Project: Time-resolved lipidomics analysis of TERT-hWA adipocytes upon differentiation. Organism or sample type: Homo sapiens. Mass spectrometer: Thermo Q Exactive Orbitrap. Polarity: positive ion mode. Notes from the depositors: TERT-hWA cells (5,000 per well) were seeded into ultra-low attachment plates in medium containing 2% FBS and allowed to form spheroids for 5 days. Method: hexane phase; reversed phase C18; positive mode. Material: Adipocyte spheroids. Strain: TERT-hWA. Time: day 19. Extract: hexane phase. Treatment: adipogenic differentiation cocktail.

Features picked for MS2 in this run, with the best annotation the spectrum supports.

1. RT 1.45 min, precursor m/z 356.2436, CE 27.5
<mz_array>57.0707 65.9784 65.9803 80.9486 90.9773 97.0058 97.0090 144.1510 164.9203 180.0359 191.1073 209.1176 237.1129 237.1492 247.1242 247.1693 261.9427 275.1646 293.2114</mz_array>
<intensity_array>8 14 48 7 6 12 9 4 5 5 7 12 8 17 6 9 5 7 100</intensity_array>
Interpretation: Ion C19H34NO5+, likely [M+NH4]+ of C19H30O5; structure open. Estimated probability 0.91.
Peak assignments: 57.0707 C4H9+; 191.1073 C12H15O2+; 209.1176 C12H17O3+; 237.1492 C14H21O3+; 247.1693 C16H23O2+; 275.1646 C17H23O3+ (C2H11NO2 lost); 293.2114 C18H29O3+ (CH5NO2 lost)

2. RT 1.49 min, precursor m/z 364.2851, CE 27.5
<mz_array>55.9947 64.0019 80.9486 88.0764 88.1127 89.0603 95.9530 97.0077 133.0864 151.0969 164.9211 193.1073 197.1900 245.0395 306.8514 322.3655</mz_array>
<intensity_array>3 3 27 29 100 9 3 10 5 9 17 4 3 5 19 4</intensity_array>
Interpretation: The ion is C22H38NO3+. Estimated probability 0.97.
Possible structures for C22H34O3 [M+NH4]+ (probability): Ginkgolic acid, CCCCCCC=CCCCCCCCc1cccc(O)c1C(=O)O 0.13; not listed 0.87
Peak assignments: 88.0764 C4H10NO+; 88.1127 C5H14N+

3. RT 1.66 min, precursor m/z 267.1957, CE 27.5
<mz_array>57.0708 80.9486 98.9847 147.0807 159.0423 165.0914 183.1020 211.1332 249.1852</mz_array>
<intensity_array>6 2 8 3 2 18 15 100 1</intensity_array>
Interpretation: The ion is C16H27O3+. Estimated probability 0.99.
Peak assignments: 57.0708 C4H9+; 165.0914 C10H13O2+; 183.1020 C10H15O3+ (C6H12 lost); 211.1332 C12H19O3+ (C4H8 lost)

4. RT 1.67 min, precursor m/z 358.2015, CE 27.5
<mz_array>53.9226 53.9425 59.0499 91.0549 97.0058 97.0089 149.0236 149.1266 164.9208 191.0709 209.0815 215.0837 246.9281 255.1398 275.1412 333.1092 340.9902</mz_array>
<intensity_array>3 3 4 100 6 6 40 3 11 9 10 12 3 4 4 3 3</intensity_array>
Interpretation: Ion C21H28NO4+, likely [M+NH4]+ of C21H24O4; structure open. Estimated probability 0.94.
Possible structures for C21H24O4 [M+NH4]+ (probability): 1-O-butyl 2-O-(1-phenylpropyl) benzene-1,2-dicarboxylate, CCCCOC(=O)c1ccccc1C(=O)OC(CC)c1ccccc1 0.11; 1-O-butyl 2-O-(3-phenylpropyl) benzene-1,2-dicarboxylate, CCCCOC(=O)c1ccccc1C(=O)OCCCc1ccccc1 0.06; 1-O-butyl 3-O-(3-phenylpropyl) benzene-1,3-dicarboxylate, CCCCOC(=O)c1cccc(C(=O)OCCCc2ccccc2)c1 0.03; not listed 0.80
Peak assignments: 91.0549 C7H7+; 149.0236 C8H5O3+; 191.0709 C11H11O3+; 209.0815 C11H13O4+

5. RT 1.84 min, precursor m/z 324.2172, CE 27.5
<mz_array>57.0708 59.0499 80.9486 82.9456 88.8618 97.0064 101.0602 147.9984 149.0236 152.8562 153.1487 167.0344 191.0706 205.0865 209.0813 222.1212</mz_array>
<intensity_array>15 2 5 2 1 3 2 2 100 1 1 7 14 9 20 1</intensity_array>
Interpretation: Ion C18H30NO4+, likely [M+NH4]+ of C18H26O4; structure open. Likely class: Benzene and substituted derivatives. Estimated probability 0.94.
Peak assignments: 57.0708 C4H9+; 149.0236 C8H5O3+; 167.0344 C8H7O4+; 209.0813 C11H13O4+
